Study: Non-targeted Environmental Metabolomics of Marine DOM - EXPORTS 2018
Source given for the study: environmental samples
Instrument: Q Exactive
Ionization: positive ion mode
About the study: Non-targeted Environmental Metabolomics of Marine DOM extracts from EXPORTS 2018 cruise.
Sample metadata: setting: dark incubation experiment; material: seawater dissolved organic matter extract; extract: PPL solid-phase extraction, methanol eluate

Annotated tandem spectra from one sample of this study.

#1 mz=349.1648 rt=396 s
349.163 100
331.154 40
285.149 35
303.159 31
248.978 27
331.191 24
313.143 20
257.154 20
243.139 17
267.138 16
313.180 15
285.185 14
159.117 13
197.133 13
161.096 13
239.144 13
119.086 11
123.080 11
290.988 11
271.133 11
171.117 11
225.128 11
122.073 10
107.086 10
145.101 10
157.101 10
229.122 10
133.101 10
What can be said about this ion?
Ion formula C19H25O6+; adduct and structure open. Estimated probability 1.00.

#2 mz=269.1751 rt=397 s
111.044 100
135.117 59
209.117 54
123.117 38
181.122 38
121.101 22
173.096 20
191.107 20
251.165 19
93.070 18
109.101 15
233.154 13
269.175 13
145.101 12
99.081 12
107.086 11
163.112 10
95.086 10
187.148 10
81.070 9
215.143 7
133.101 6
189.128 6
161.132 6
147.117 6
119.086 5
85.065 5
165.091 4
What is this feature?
Ion formula C15H25O4+; adduct and structure open. Estimated probability 1.00.

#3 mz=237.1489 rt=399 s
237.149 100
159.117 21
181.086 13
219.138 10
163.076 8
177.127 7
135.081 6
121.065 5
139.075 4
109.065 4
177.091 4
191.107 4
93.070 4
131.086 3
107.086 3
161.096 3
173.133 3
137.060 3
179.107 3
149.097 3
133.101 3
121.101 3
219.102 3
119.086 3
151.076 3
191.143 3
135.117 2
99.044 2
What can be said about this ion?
Ion C14H21O3+, likely [M+H]+ of C14H20O3; structure open. Estimated probability 0.90.
